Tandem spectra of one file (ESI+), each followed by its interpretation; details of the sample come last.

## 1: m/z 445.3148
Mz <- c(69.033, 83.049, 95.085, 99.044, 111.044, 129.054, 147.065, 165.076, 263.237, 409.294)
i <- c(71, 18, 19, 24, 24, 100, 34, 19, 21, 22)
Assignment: The ion is C24H45O7+. Retention time: 449 s.
Annotated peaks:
- 69.033 C4H5O+
- 83.049 C5H7O+
- 95.085 C7H11+
- 99.044 C5H7O2+
- 111.044 C6H7O2+
- 129.054 C6H9O3+
- 147.065 C6H11O4+
- 165.076 C6H13O5+
- 263.237 C18H31O+
- 409.294 C24H41O5+ (2 H2O lost)

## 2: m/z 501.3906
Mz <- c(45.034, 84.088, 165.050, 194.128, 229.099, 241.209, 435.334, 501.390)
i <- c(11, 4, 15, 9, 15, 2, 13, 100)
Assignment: Not annotated. Retention time: 468 s.

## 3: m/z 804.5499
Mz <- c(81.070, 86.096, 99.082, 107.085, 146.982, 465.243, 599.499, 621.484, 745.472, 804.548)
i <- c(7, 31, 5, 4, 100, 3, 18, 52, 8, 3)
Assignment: C44H80NNaO8P+; most likely C44H80NO8P as [M+Na]+. No structure assigned. Likely class: Glycerophospholipids. Retention time: 606 s.
Annotated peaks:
- 81.070 C6H9+
- 86.096 C5H12N+
- 146.982 C2H5NaO4P+
- 599.499 C37H68NaO4+
- 804.548 C44H80NNaO8P+ precursor

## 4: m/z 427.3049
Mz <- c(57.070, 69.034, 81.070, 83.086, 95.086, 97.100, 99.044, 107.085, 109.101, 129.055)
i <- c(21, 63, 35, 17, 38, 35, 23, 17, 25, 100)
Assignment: The ion is C24H43O6+. Likely class: Fatty Acyls. Retention time: 449 s.
Annotated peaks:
- 57.070 C4H9+
- 69.034 C4H5O+
- 81.070 C6H9+
- 83.086 C6H11+
- 95.086 C7H11+
- 99.044 C5H7O2+
- 107.085 C8H11+
- 109.101 C8H13+
- 129.055 C6H9O3+

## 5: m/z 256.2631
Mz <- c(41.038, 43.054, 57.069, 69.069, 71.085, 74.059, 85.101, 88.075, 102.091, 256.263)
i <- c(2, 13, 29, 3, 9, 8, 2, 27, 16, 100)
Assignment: Level 3: C16H33NO | [M+H]+ | Palmitamide or isomer | C(CCCCCCCC)CCCCCCC(N)=O Chain isomers are possible. Compound class: Lipids and lipid-like molecules / Fatty Acyls. Retention time: 501 s.
Annotated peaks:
- 57.069 C4H9+
- 69.069 C5H9+
- 71.085 C5H11+
- 74.059 C3H8NO+
- 85.101 C6H13+
- 88.075 C4H10NO+
- 102.091 C5H12NO+
- 256.263 C16H34NO+ precursor

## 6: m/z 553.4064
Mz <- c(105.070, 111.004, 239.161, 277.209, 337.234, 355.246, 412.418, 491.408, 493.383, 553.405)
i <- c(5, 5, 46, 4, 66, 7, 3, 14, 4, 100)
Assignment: C30H58NaO7+; most likely C30H58O7 as [M+Na]+. No structure assigned. Retention time: 430 s.
Annotated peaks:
- 105.070 C8H9+
- 239.161 C12H24NaO3+
- 337.234 C18H34NaO4+
- 355.246 C18H36NaO5+
- 491.408 C29H56NaO4+ (CH2O3 lost)
- 553.405 C30H58NaO7+ precursor

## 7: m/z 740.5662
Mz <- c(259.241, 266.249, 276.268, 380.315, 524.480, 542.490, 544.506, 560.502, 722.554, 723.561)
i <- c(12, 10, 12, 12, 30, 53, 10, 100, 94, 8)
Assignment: [M+H]+ of HexCer 36:3;O3, C42H77NO9. Retention time: 595 s.
Annotated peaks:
- 259.241 C19H31+
- 276.268 C19H34N+
- 380.315 C23H42NO3+
- 544.506 C36H66NO2+
- 560.502 C36H66NO3+
- 722.554 C42H76NO8+ (H2O lost)

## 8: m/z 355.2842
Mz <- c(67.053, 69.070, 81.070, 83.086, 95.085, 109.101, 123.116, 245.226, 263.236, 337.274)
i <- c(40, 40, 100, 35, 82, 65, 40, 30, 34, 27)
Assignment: The ion is C21H39O4+. Retention time: 494 s.
Annotated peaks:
- 67.053 C5H7+
- 69.070 C5H9+
- 81.070 C6H9+
- 83.086 C6H11+
- 95.085 C7H11+
- 109.101 C8H13+
- 123.116 C9H15+
- 245.226 C18H29+
- 263.236 C18H31O+ (C3H8O3 lost)
- 337.274 C21H37O3+ (H2O lost)

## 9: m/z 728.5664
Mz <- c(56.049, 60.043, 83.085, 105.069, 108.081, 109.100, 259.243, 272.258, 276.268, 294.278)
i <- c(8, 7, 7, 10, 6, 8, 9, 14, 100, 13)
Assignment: [M+H]+ of HexCer 35:2;O3, C41H77NO9. Retention time: 593 s.
Annotated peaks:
- 56.049 C3H6N+
- 83.085 C6H11+
- 105.069 C8H9+
- 108.081 C7H10N+
- 259.243 C19H31+
- 272.258 C16H34NO2+
- 276.268 C19H34N+
- 294.278 C19H36NO+

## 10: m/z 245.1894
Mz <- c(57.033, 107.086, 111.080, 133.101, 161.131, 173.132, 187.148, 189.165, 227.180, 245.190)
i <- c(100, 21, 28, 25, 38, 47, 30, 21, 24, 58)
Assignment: The ion is C17H25O+. Retention time: 505 s.
Annotated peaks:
- 57.033 C3H5O+
- 107.086 C8H11+
- 111.080 C7H11O+
- 133.101 C10H13+
- 161.131 C12H17+ (C5H8O lost)
- 173.132 C13H17+ (C4H8O lost)
- 187.148 C14H19+ (C3H6O lost)
- 189.165 C14H21+ (C3H4O lost)
- 227.180 C17H23+ (H2O lost)
- 245.190 C17H25O+ precursor

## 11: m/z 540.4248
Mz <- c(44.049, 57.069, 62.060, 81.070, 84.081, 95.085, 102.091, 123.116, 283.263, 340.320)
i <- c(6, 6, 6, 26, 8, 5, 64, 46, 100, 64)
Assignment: C31H58NO6+; most likely C31H57NO6 as [M+H]+. No structure assigned. Likely class: Fatty Acyls. Retention time: 493 s.
Annotated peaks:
- 44.049 C2H6N+
- 57.069 C4H9+
- 62.060 C2H8NO+
- 81.070 C6H9+
- 84.081 C5H10N+
- 95.085 C7H11+
- 102.091 C5H12NO+
- 123.116 C9H15+
- 283.263 C18H35O2+
- 340.320 C21H42NO2+
Structure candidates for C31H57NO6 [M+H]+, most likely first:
- CCCCCCCCCCCCCCCC(=O)OCCN1C(C)(C)CC(OC(=O)CCC(=O)O)CC1(C)C (in silico): 0.23
- not listed: 0.77

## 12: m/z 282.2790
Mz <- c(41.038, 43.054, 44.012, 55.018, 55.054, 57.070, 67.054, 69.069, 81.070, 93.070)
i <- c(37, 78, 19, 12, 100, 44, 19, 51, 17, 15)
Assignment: C18H36NO+; most likely C18H35NO as [M+H]+. No structure assigned. Retention time: 510 s.
Annotated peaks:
- 41.038 C3H5+
- 43.054 C3H7+
- 44.012 CH2NO+
- 55.018 C3H3O+
- 55.054 C4H7+
- 57.070 C4H9+
- 67.054 C5H7+
- 69.069 C5H9+
- 81.070 C6H9+
- 93.070 C7H9+

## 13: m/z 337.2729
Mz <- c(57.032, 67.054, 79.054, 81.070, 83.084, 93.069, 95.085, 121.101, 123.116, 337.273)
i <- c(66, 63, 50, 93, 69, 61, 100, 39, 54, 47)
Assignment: The ion is C21H37O3+. Co-elutes with scan 8, which gives this ion as a fragment: possibly formed in the source. Retention time: 495 s.
Annotated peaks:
- 57.032 C3H5O+
- 67.054 C5H7+
- 79.054 C6H7+
- 81.070 C6H9+
- 93.069 C7H9+
- 95.085 C7H11+
- 121.101 C9H13+
- 337.273 C21H37O3+ precursor

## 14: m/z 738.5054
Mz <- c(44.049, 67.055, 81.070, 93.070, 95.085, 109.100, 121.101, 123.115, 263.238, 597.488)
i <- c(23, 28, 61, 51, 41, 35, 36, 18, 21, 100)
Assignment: PE 36:5, C41H72NO8P, [M+H]+; phosphatidylethanolamine by its class-specific fragments. Retention time: 589 s.
Annotated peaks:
- 44.049 C2H6N+
- 67.055 C5H7+
- 81.070 C6H9+
- 93.070 C7H9+
- 95.085 C7H11+
- 109.100 C8H13+
- 121.101 C9H13+
- 263.238 C18H31O+
- 597.488 C39H65O4+

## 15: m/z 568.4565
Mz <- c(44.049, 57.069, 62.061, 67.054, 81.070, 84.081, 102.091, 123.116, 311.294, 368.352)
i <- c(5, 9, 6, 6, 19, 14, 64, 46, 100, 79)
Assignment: C33H62NO6+; most likely C33H61NO6 as [M+H]+. No structure assigned. Likely class: Fatty Acyls. Retention time: 525 s.
Annotated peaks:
- 44.049 C2H6N+
- 57.069 C4H9+
- 62.061 C2H8NO+
- 67.054 C5H7+
- 81.070 C6H9+
- 84.081 C5H10N+
- 102.091 C5H12NO+
- 123.116 C9H15+
- 311.294 C20H39O2+
- 368.352 C23H46NO2+
Structure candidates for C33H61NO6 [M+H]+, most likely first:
- CCCCCCCCCCCCCCCCCC(=O)OCCN1C(C)(C)CC(OC(=O)CCC(=O)O)CC1(C)C (in silico): 0.22
- not listed: 0.78

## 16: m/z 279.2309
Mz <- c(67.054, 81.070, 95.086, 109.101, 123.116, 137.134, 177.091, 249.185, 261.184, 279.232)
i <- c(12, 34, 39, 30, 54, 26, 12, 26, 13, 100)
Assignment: The ion is C18H31O2+. Retention time: 504 s.
Annotated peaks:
- 67.054 C5H7+
- 81.070 C6H9+
- 95.086 C7H11+
- 109.101 C8H13+
- 123.116 C9H15+
- 249.185 C16H25O2+ (C2H6 lost)
- 279.232 C18H31O2+ precursor

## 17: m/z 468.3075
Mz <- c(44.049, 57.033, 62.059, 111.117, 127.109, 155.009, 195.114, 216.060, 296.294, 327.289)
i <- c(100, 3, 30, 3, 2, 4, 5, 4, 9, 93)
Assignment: Level 3: LPE 17:0 | C22H46NO7P | [M+H]+. Retention time: 438 s.
Annotated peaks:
- 44.049 C2H6N+
- 62.059 C2H8NO+
- 195.114 C8H20O3P+
- 296.294 C19H38NO+
- 327.289 C20H39O3+

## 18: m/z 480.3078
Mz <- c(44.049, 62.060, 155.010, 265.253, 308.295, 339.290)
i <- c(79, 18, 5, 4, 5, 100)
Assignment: LPE 18:1, C23H46NO7P, [M+H]+; lysophosphatidylethanolamine by its class-specific fragments. Retention time: 433 s.
Annotated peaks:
- 44.049 C2H6N+
- 62.060 C2H8NO+
- 155.010 C3H8O5P+
- 308.295 C20H38NO+
- 339.290 C21H39O3+

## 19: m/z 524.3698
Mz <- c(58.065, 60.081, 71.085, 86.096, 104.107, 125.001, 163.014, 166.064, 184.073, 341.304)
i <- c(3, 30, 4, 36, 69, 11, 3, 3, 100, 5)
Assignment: lysophosphatidylcholine; LPC 18:0; C26H54NO7P; [M+H]+. The spectrum gives chain length, not branching or attachment site. Retention time: 459 s.
Annotated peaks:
- 60.081 C3H10N+
- 86.096 C5H12N+
- 104.107 C5H14NO+
- 184.073 C5H15NO4P+
- 341.304 C21H41O3+

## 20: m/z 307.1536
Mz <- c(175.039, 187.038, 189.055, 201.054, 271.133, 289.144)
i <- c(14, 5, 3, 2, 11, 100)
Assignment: C17H23O5+; most likely C17H22O5 as [M+H]+. No structure assigned. Retention time: 446 s.
Annotated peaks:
- 175.039 C10H7O3+
- 271.133 C17H19O3+ (2 H2O lost)
- 289.144 C17H21O4+ (H2O lost)

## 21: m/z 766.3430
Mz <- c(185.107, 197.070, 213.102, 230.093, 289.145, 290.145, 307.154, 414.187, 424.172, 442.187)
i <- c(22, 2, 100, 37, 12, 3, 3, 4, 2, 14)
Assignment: No confident match or formula. Retention time: 444 s.

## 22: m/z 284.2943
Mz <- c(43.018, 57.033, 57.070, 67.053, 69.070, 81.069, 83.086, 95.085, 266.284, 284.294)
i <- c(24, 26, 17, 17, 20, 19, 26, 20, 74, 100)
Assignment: C18H38NO+; most likely C18H37NO as [M+H]+. No structure assigned. Retention time: 450 s.
Annotated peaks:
- 43.018 C2H3O+
- 57.033 C3H5O+
- 57.070 C4H9+
- 67.053 C5H7+
- 69.070 C5H9+
- 81.069 C6H9+
- 83.086 C6H11+
- 95.085 C7H11+
- 266.284 C18H36N+ (H2O lost)
- 284.294 C18H38NO+ precursor

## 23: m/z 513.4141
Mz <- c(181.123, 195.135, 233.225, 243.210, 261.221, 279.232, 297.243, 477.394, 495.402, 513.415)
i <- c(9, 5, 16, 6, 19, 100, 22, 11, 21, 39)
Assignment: Tentative composition C30H57O6+. Retention time: 477 s.
Annotated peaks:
- 181.123 C11H17O2+
- 243.210 C18H27+
- 261.221 C18H29O+
- 279.232 C18H31O2+
- 297.243 C18H33O3+
- 477.394 C30H53O4+ (2 H2O lost)
- 495.402 C30H55O5+ (H2O lost)
- 513.415 C30H57O6+ precursor

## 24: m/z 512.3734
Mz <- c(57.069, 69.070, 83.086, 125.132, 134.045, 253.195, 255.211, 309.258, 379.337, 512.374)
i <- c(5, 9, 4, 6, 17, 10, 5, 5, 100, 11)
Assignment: The ion is C32H50NO4+. Likely class: Steroids and steroid derivatives. Retention time: 524 s.
Annotated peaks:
- 57.069 C4H9+
- 69.070 C5H9+
- 83.086 C6H11+
- 125.132 C9H17+
- 134.045 C4H8NO4+
- 253.195 C19H25+
- 255.211 C19H27+
- 309.258 C23H33+
- 379.337 C28H43+
- 512.374 C32H50NO4+ precursor

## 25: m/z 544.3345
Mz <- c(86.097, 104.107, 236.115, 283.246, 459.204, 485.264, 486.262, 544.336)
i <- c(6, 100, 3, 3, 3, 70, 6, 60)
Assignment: C26H52NNaO7P+; most likely C26H52NO7P as [M+Na]+. No structure assigned. Likely class: Glycerophospholipids. Retention time: 435 s.
Annotated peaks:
- 86.097 C5H12N+
- 104.107 C5H14NO+
- 485.264 C23H43NaO7P+ (C3H9N lost)
- 544.336 C26H52NNaO7P+ precursor

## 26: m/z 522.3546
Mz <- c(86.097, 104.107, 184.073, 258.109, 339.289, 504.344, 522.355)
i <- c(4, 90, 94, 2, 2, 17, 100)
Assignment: lysophosphatidylcholine; LPC 18:1; C26H52NO7P; [M+H]+. Retention time: 436 s.
Annotated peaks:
- 86.097 C5H12N+
- 104.107 C5H14NO+
- 184.073 C5H15NO4P+
- 504.344 C26H51NO6P+ (H2O lost)
- 522.355 C26H53NO7P+ precursor

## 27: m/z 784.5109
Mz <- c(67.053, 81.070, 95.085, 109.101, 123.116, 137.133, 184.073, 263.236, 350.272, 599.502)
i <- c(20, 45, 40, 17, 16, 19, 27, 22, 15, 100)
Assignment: Lipid: PS 36:4 (C42H74NO10P, [M+H]+). Retention time: 600 s.
Annotated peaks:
- 67.053 C5H7+
- 81.070 C6H9+
- 95.085 C7H11+
- 109.101 C8H13+
- 123.116 C9H15+
- 137.133 C10H17+
- 263.236 C18H31O+
- 599.502 C39H67O4+

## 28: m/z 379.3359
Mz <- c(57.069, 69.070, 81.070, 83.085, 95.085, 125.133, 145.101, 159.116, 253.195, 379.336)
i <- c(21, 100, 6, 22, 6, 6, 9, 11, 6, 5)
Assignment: The ion is C28H43+. Likely class: Steroids and steroid derivatives. Retention time: 520 s.
Annotated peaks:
- 57.069 C4H9+
- 69.070 C5H9+
- 81.070 C6H9+
- 83.085 C6H11+
- 95.085 C7H11+
- 125.133 C9H17+
- 145.101 C11H13+
- 159.116 C12H15+
- 253.195 C19H25+
- 379.336 C28H43+ precursor
Structure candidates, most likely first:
- Ergosterol, CC(C)C(C)C=CC(C)C1CCC2C3=CC=C4CC(O)CCC4(C)C3CCC21C as [M+H-H2O]+: 0.26
- CC(C)C(C)C=CC(C)C1CCC2C3C(O)C=C4CC(O)CCC4(C)C3CCC12C as [M+H-2H2O]+: 0.08
- CC1=C(C=CC2=CCCC3(C)C2CCC3C(C)C=CC(C)C(C)C)CC(O)CC1 as [M+H-H2O]+: 0.04
- ergosta-7,22-diene-3beta,6beta-diol, CC(C)C(C)C=CC(C)C1CCC2C3=CC(O)C4CC(O)CCC4(C)C3CCC21C as [M+H-2H2O]+: 0.03
- not listed: 0.59

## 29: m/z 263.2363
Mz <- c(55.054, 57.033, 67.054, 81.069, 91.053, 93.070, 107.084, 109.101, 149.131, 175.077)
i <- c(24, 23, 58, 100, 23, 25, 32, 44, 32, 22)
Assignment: The ion is C18H31O+. Likely class: Fatty Acyls. May be an in-source fragment. Retention time: 495 s.
Annotated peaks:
- 55.054 C4H7+
- 57.033 C3H5O+
- 67.054 C5H7+
- 81.069 C6H9+
- 91.053 C7H7+
- 93.070 C7H9+
- 107.084 C8H11+
- 109.101 C8H13+

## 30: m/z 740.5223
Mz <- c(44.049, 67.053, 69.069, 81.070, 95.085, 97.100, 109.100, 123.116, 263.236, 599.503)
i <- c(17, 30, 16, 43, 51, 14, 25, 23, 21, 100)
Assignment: Fragments are those of a phosphatidylethanolamine. Mass fits PE 36:4, C41H74NO8P, as [M+H]+. Retention time: 601 s.
Annotated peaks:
- 44.049 C2H6N+
- 67.053 C5H7+
- 81.070 C6H9+
- 95.085 C7H11+
- 97.100 C7H13+
- 109.100 C8H13+
- 123.116 C9H15+
- 263.236 C18H31O+
- 599.503 C39H67O4+

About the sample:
Source: Penicillium atrosanguineum
Mass spectrometer: 6545 Q-TOF LC/MS
Preparation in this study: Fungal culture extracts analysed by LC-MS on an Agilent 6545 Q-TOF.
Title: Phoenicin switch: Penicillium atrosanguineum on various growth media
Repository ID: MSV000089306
